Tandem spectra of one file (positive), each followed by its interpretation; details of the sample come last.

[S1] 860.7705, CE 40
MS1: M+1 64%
- 81.070 , 100 C6H9+
- 563.502 , 98 C36H67O4+
- 587.503 , 97 C38H67O4+
- 95.086 , 90 C7H11+
- 67.055 , 87 C5H7+
- 575.503 , 86 C37H67O4+
- 561.487 , 47 C36H65O4+
- 69.071 , 47 C5H9+
- 79.055 , 44 C6H7+
- 573.486 , 43 C37H65O4+
ID: [M+NH4]+ of TG 51:3, C54H98O6 (rule-based lipid annotation). Sum composition; the individual chains are not resolved. Elutes at 16.0 min.

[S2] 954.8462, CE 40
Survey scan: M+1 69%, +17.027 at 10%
- 657.581 , 100 C43H77O4+
- 67.055 , 63 C5H7+
- 81.070 , 62 C6H9+
- 599.503 , 56 C39H67O4+
- 95.086 , 50 C7H11+
- 627.534 , 39 C41H71O4+
- 655.565 , 34 C43H75O4+
- 631.565 , 31 C41H75O4+
- 79.055 , 27 C6H7+
- 69.071 , 26 C5H9+
ID: Level 3: TG 58:5 | C61H108O6 | [M+NH4]+. Elutes at 16.4 min.

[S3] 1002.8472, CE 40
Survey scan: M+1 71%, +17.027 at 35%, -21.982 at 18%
- 657.581 , 100 C43H77O4+
- 81.070 , 71 C6H9+
- 91.055 , 71 C7H7+
- 95.086 , 56 C7H11+
- 79.055 , 48 C6H7+
- 93.070 , 41 C7H9+
- 105.070 , 36 C8H9+
- 655.566 , 31 C43H75O4+
- 131.085 , 27 C10H11+
- 119.086 , 25 C9H11+
ID: [M+NH4]+ of TG 62:9, C65H108O6 (rule-based lipid annotation). Elutes at 16.2 min.

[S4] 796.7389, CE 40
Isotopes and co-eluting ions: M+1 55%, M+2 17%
- 523.471 , 100 C33H63O4+
- 551.502 , 46 C35H67O4+
- 57.071 , 34 C4H9+
- 95.086 , 25 C7H11+
- 71.086 , 21 C5H11+
- 81.070 , 16 C6H9+
- 67.055 , 14 C5H7+
- 85.102 , 11 C6H13+
- 109.101 , 10 C8H13+
- 69.071 , 9 C5H9+
ID: Level 3: TG 46:0 | C49H94O6 | [M+NH4]+. Elutes at 16.1 min.

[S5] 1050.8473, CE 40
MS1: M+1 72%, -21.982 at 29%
- 705.581 , 100 C47H77O4+
- 91.055 , 47 C7H7+
- 79.055 , 27 C6H7+
- 81.070 , 24 C6H9+
- 105.070 , 22 C8H9+
- 93.070 , 20 C7H9+
- 95.086 , 19 C7H11+
- 131.085 , 19 C10H11+
- 117.070 , 18 C9H9+
- 695.504 , 16 C47H67O4+
ID: C69H112NO6+; most likely C69H108O6 as [M+NH4]+. No structure assigned. Class: Glycerolipids. Elutes at 16.0 min.

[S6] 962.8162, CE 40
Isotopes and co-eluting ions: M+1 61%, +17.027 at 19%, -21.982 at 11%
- 617.550 , 100 C40H73O4+
- 67.055 , 39 C5H7+
- 81.070 , 38 C6H9+
- 95.086 , 31 C7H11+
- 91.055 , 28 C7H7+
- 647.503 , 25 C43H67O4+
- 665.549 , 23 C44H73O4+
- 79.055 , 21 C6H7+
- 93.070 , 16 C7H9+
- 105.070 , 14 C8H9+
ID: Level 3: TG 59:8 | C62H104O6 | [M+NH4]+. Elutes at 16.1 min.

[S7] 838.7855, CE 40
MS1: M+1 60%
- 565.518 , 100 C36H69O4+
- 551.502 , 54 C35H67O4+
- 95.086 , 27 C7H11+
- 71.086 , 25 C5H11+
- 81.070 , 20 C6H9+
- 537.486 , 19
- 579.534 , 14 C37H71O4+
- 85.102 , 13 C6H13+
- 67.055 , 13 C5H7+
- 109.101 , 11 C8H13+
ID: [M+NH4]+ of TG 49:0, C52H100O6 (rule-based lipid annotation). Elutes at 16.5 min.

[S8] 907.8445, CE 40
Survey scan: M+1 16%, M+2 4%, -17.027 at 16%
- 607.556 , 100
- 606.550 , 80 C38H72NO4+
- 608.560 , 79 C38H74NO4+
- 67.055 , 58 C5H7+
- 81.070 , 57 C6H9+
- 95.086 , 54 C7H11+
- 69.071 , 52 C5H9+
- 605.542 , 45 C38H71NO4+•
- 83.086 , 35 C6H11+
- 579.525 , 35
ID: The ion is C56H111N2O6+. This ion alone may not settle the call. Elutes at 16.6 min.

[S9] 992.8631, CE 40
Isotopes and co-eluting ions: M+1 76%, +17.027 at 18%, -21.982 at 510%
- 81.070 , 100 C6H9+
- 645.582 , 86 C42H77O4+
- 95.086 , 80 C7H11+
- 91.055 , 77 C7H7+
- 79.055 , 56 C6H7+
- 93.070 , 46 C7H9+
- 671.600 , 41 C44H79O4+
- 695.595 , 39 C46H79O4+
- 105.070 , 39 C8H9+
- 131.086 , 33 C10H11+
ID: C64H114NO6+; most likely C64H110O6 as [M+NH4]+. No structure assigned. Class: Glycerolipids. Elutes at 16.4 min.

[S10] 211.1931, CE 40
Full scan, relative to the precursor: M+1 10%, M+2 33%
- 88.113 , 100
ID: No confident match or formula. Elutes at 16.6 min.

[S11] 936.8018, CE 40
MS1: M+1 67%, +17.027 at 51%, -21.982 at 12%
- 591.534 , 100 C38H71O4+
- 67.055 , 32 C5H7+
- 81.070 , 29 C6H9+
- 91.055 , 27 C7H7+
- 95.086 , 27 C7H11+
- 79.055 , 24 C6H7+
- 93.070 , 18 C7H9+
- 649.518 , 16 C43H69O4+
- 637.519 , 15 C42H69O4+
- 69.071 , 15 C5H9+
ID: triacylglycerol; TG 57:7; C60H102O6; [M+NH4]+. Elutes at 16.1 min.

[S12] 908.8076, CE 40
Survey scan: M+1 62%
- 561.523 , 100 C37H69O3+
- 71.086 , 56 C5H11+
- 611.539 , 48 C41H71O3+
- 85.102 , 36 C6H13+
- 67.055 , 24 C5H7+
- 81.070 , 24 C6H9+
- 649.518 , 24
- 95.086 , 18 C7H11+
- 91.055 , 16 C7H7+
- 79.055 , 13 C6H7+
ID: C59H106NO5+; most likely C59H102O5 as [M+NH4]+. No structure assigned. Class: Glycerolipids. Elutes at 16.2 min.

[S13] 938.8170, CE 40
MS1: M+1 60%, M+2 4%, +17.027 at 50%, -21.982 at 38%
- 593.550 , 100 C38H73O4+
- 95.086 , 24 C7H11+
- 81.070 , 24 C6H9+
- 91.055 , 23 C7H7+
- 67.055 , 22 C5H7+
- 665.550 , 18 C44H73O4+
- 623.503 , 18 C41H67O4+
- 71.086 , 15 C5H11+
- 79.055 , 15 C6H7+
- 131.085 , 12 C10H11+
ID: triacylglycerol; TG 57:6; C60H104O6; [M+NH4]+. Only the total of carbons and double bonds is known. Elutes at 16.3 min.

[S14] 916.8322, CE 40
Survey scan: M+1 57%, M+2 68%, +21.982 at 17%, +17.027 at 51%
- 617.550 , 100 C40H73O4+
- 619.565 , 61 C40H75O4+
- 81.070 , 60 C6H9+
- 67.055 , 56 C5H7+
- 95.086 , 47 C7H11+
- 601.518 , 41 C39H69O4+
- 69.071 , 34 C5H9+
- 603.534 , 34 C39H71O4+
- 589.518 , 26 C38H69O4+
- 629.549 , 23 C41H73O4+
ID: Level 3: TG 55:3 | C58H106O6 | [M+NH4]+. Only the total of carbons and double bonds is known. Elutes at 16.5 min.

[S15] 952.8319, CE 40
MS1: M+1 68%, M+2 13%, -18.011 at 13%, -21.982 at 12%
- 607.565 , 100 C39H75O4+
- 91.055 , 28 C7H7+
- 81.070 , 28 C6H9+
- 95.086 , 26 C7H11+
- 67.055 , 25 C5H7+
- 651.535 , 24 C43H71O4+
- 623.503 , 17 C41H67O4+
- 79.055 , 17 C6H7+
- 71.086 , 17 C5H11+
- 679.564 , 15 C45H75O4+
ID: [M+NH4]+ of TG 58:6, C61H106O6 (rule-based lipid annotation). Elutes at 16.5 min.

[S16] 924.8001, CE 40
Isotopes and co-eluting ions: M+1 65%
- 577.518 , 100 C37H69O4+
- 651.534 , 93 C43H71O4+
- 67.055 , 88 C5H7+
- 81.070 , 88 C6H9+
- 625.518 , 84 C41H69O4+
- 95.086 , 78 C7H11+
- 91.055 , 68 C7H7+
- 79.055 , 56 C6H7+
- 93.070 , 48 C7H9+
- 105.070 , 40 C8H9+
ID: [M+NH4]+ of TG 56:6, C59H102O6 (rule-based lipid annotation). Elutes at 16.0 min.

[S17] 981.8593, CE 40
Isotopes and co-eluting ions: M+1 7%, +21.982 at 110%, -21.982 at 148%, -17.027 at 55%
- 81.070 , 100 C6H9+
- 95.086 , 77 C7H11+
- 91.055 , 67 C7H7+
- 633.572 , 61 C43H73N2O+
- 79.055 , 56 C6H7+
- 653.543 , 54 C42H71NO4+•
- 632.567 , 45
- 69.071 , 45 C5H9+
- 634.576 , 42 C40H76NO4+
- 93.070 , 42 C7H9+
ID: The ion is C62H113N2O6+. This ion alone may not settle the call. Elutes at 16.3 min.

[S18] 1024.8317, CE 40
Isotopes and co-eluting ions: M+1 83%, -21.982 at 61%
- 679.565 , 100 C45H75O4+
- 91.055 , 47 C7H7+
- 79.055 , 26 C6H7+
- 81.070 , 22 C6H9+
- 93.070 , 20 C7H9+
- 105.070 , 20 C8H9+
- 117.070 , 20 C9H9+
- 131.085 , 19 C10H11+
- 95.086 , 16 C7H11+
- 695.502 , 15 C47H67O4+
ID: The ion is C67H110NO6+. Class: Glycerolipids. Elutes at 16.0 min.

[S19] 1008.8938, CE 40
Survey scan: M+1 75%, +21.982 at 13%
- 102.128 , 100
- 74.097 , 25
- 85.102 , 20 C6H13+
ID: The ion is C65H118NO6+. Class: Glycerolipids. Elutes at 16.2 min.

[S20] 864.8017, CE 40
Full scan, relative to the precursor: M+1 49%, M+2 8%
- 591.536 , 100 C38H71O4+
- 565.518 , 70 C36H69O4+
- 88.113 , 67
- 81.071 , 52 C6H9+
- 95.086 , 46 C7H11+
- 69.071 , 46 C5H9+
- 577.516 , 41
- 109.101 , 38 C8H13+
- 67.055 , 36 C5H7+
- 551.505 , 35 C35H67O4+
ID: The ion is C54H106NO6+. Class: Glycerolipids. Elutes at 16.6 min.

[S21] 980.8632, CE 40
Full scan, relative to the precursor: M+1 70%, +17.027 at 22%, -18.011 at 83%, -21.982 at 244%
- 659.597 , 100 C43H79O4+
- 91.055 , 68 C7H7+
- 81.071 , 65 C6H9+
- 95.086 , 61 C7H11+
- 88.113 , 50
- 79.055 , 43 C6H7+
- 633.580 , 39 C41H77O4+
- 93.070 , 37 C7H9+
- 105.070 , 31 C8H9+
- 109.102 , 26 C8H13+
ID: The ion is C63H114NO6+. Class: Glycerolipids. Elutes at 16.6 min.

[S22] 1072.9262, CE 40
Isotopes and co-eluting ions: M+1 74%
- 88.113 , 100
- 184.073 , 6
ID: No confident match or formula. Elutes at 16.2 min.

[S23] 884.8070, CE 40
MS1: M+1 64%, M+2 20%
- 537.523 , 100 C35H69O3+
- 71.086 , 62 C5H11+
- 601.518 , 62 C39H69O4+
- 611.539 , 45 C41H71O3+
- 85.102 , 39 C6H13+
- 67.055 , 31 C5H7+
- 81.070 , 31 C6H9+
- 95.086 , 25 C7H11+
- 625.519 , 21
- 91.055 , 20 C7H7+
ID: C57H106NO5+; most likely C57H102O5 as [M+NH4]+. No structure assigned. Class: Glycerolipids. Elutes at 16.4 min.

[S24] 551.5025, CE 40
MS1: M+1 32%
- 551.502 , 100 C35H67O4+ (precursor)
- 57.071 , 48 C4H9+
- 95.086 , 29 C7H11+
- 71.086 , 28 C5H11+
- 81.070 , 24 C6H9+
- 67.055 , 19 C5H7+
- 109.101 , 14 C8H13+
- 85.102 , 14 C6H13+
- 83.086 , 13 C6H11+
- 239.236 , 12 C16H31O+
ID: The ion is C35H67O4+. Class: Glycerolipids. Elutes at 16.4 min.

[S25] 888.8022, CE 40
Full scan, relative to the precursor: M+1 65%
- 589.518 , 100 C38H69O4+
- 591.534 , 72 C38H71O4+
- 601.518 , 67 C39H69O4+
- 81.070 , 54 C6H9+
- 67.055 , 54 C5H7+
- 95.086 , 49 C7H11+
- 69.071 , 26 C5H9+
- 109.101 , 20 C8H13+
- 83.086 , 20 C6H11+
- 603.534 , 19 C39H71O4+
ID: [M+NH4]+ of TG 53:3, C56H102O6 (rule-based lipid annotation). Only the total of carbons and double bonds is known. Elutes at 16.2 min.

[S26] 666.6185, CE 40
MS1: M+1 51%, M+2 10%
- 369.351 , 100 C27H45+
- 147.117 , 20 C11H15+
- 102.128 , 19
- 95.086 , 18 C7H11+
- 161.132 , 18 C12H17+
- 81.070 , 17 C6H9+
- 109.101 , 16 C8H13+
- 135.117 , 11 C10H15+
- 69.071 , 10 C5H9+
- 105.070 , 10 C8H9+
ID: The ion is C45H80NO2+. Class: Steroids and steroid derivatives. Elutes at 16.3 min.

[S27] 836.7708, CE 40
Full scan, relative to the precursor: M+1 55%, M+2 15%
- 563.502 , 100 C36H67O4+
- 537.487 , 73 C34H65O4+
- 577.518 , 63 C37H69O4+
- 95.086 , 38 C7H11+
- 81.070 , 33 C6H9+
- 67.055 , 28 C5H7+
- 71.086 , 24 C5H11+
- 551.502 , 22 C35H67O4+
- 69.071 , 22 C5H9+
- 83.086 , 18 C6H11+
ID: Level 3: TG 49:1 | C52H98O6 | [M+NH4]+. Elutes at 16.2 min.

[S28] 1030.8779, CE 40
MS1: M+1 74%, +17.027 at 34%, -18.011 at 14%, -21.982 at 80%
- 685.613 , 100 C45H81O4+
- 81.070 , 49 C6H9+
- 95.086 , 41 C7H11+
- 91.055 , 41 C7H7+
- 79.055 , 32 C6H7+
- 647.503 , 26 C43H67O4+
- 105.070 , 23 C8H9+
- 93.070 , 22 C7H9+
- 109.101 , 18 C8H13+
- 733.611 , 18 C49H81O4+
ID: The ion is C67H116NO6+. Class: Glycerolipids. Elutes at 16.5 min.

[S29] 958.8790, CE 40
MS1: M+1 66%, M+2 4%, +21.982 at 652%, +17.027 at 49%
- 102.128 , 100
- 88.113 , 81
- 74.097 , 47
- 81.071 , 32 C6H9+
- 67.055 , 31 C5H7+
- 95.086 , 23 C7H11+
- 83.086 , 22 C6H11+
- 91.055 , 21 C7H7+
- 69.071 , 18 C5H9+
- 71.087 , 13 C5H11+
ID: The ion is C61H116NO6+. Class: Glycerolipids. Elutes at 16.5 min.

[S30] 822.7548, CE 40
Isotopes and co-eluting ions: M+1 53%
- 549.486 , 100 C35H65O4+
- 523.470 , 47
- 577.518 , 40 C37H69O4+
- 551.502 , 32 C35H67O4+
- 95.086 , 31 C7H11+
- 81.070 , 27 C6H9+
- 57.071 , 27 C4H9+
- 67.055 , 24 C5H7+
- 71.086 , 18 C5H11+
- 69.071 , 18 C5H9+
ID: triacylglycerol; TG 48:1; C51H96O6; [M+NH4]+. Elutes at 16.1 min.

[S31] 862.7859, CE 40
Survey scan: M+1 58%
- 589.518 , 100 C38H69O4+
- 565.518 , 88 C36H69O4+
- 575.503 , 86 C37H67O4+
- 67.055 , 59 C5H7+
- 81.070 , 58 C6H9+
- 95.086 , 56 C7H11+
- 563.502 , 33 C36H67O4+
- 577.519 , 28 C37H69O4+
- 71.086 , 25 C5H11+
- 69.071 , 24 C5H9+
ID: Level 3: TG 51:2 | C54H100O6 | [M+NH4]+. Elutes at 16.3 min.

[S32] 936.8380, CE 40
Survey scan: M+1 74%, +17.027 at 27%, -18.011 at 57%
- 589.555 , 100 C39H73O3+
- 71.086 , 49 C5H11+
- 639.571 , 46 C43H75O3+
- 85.102 , 36 C6H13+
- 81.070 , 24 C6H9+
- 649.518 , 21
- 67.055 , 20 C5H7+
- 91.055 , 18 C7H7+
- 95.086 , 18 C7H11+
- 79.055 , 15 C6H7+
ID: The ion is C61H110NO5+. This ion alone may not settle the call. Elutes at 16.4 min.

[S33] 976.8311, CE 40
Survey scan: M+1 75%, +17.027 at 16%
- 629.550 , 100 C41H73O4+
- 81.070 , 86 C6H9+
- 95.086 , 69 C7H11+
- 649.519 , 63 C43H69O4+
- 91.055 , 60 C7H7+
- 679.565 , 59 C45H75O4+
- 79.055 , 51 C6H7+
- 93.070 , 44 C7H9+
- 105.070 , 30 C8H9+
- 69.071 , 27 C5H9+
ID: The ion is C63H110NO6+. Class: Glycerolipids. Elutes at 16.1 min.

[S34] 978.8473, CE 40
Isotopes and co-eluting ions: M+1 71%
- 631.565 , 100 C41H75O4+
- 81.070 , 100 C6H9+
- 95.086 , 80 C7H11+
- 91.055 , 79 C7H7+
- 681.581 , 70 C45H77O4+
- 79.055 , 60 C6H7+
- 657.581 , 59 C43H77O4+
- 649.519 , 59 C43H69O4+
- 93.070 , 47 C7H9+
- 105.070 , 42 C8H9+
ID: The ion is C63H112NO6+. Class: Glycerolipids. Elutes at 16.3 min.

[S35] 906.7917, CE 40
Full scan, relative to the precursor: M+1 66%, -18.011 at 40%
- 649.519 , 100 C43H69O4+
- 88.113 , 67 C5H14N+
- 91.055 , 24 C7H7+
- 67.055 , 23 C5H7+
- 81.070 , 22 C6H9+
- 79.055 , 20 C6H7+
- 623.503 , 20 C41H67O4+
- 95.086 , 16 C7H11+
- 93.070 , 16 C7H9+
- 69.071 , 11 C5H9+
ID: The ion is C59H104NO5+. This ion alone may not settle the call. Elutes at 16.2 min.

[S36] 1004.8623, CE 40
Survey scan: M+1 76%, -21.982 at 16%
- 659.596 , 100 C43H79O4+
- 81.070 , 29 C6H9+
- 95.086 , 26 C7H11+
- 91.055 , 23 C7H7+
- 677.549 , 22 C45H73O4+
- 79.055 , 20 C6H7+
- 93.070 , 16 C7H9+
- 649.518 , 15 C43H69O4+
- 83.086 , 13 C6H11+
- 705.580 , 12 C47H77O4+
ID: triacylglycerol; TG 62:8; C65H110O6; [M+NH4]+. Only the total of carbons and double bonds is known. Elutes at 16.4 min.

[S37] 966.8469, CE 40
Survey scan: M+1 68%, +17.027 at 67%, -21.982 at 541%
- 619.565 , 100 C40H75O4+
- 67.055 , 79 C5H7+
- 81.070 , 74 C6H9+
- 95.086 , 71 C7H11+
- 91.055 , 65 C7H7+
- 651.534 , 57 C43H71O4+
- 667.565 , 55 C44H75O4+
- 79.055 , 46 C6H7+
- 645.581 , 46 C42H77O4+
- 93.070 , 44 C7H9+
ID: C62H112NO6+; most likely C62H108O6 as [M+NH4]+. No structure assigned. Class: Glycerolipids. Elutes at 16.4 min.

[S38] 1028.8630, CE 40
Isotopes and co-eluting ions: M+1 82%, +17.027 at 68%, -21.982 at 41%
- 91.055 , 100 C7H7+
- 683.596 , 98
- 81.070 , 78 C6H9+
- 79.055 , 65 C6H7+
- 95.086 , 64 C7H11+
- 93.070 , 55 C7H9+
- 681.581 , 50
- 105.070 , 47 C8H9+
- 131.085 , 38 C10H11+
- 119.086 , 31 C9H11+
ID: The ion is C65H115NNaO6+. This ion alone may not settle the call. Elutes at 16.2 min.

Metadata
Source: Mus musculus
MS platform: Thermo Q Exactive Plus Orbitrap
Run details: genotype: Fgf21 floxed control (wild type); time: 2 weeks post-surgery; material: heart; method: positive ion mode, reversed phase C18; treatment: sham surgery (control)
Title: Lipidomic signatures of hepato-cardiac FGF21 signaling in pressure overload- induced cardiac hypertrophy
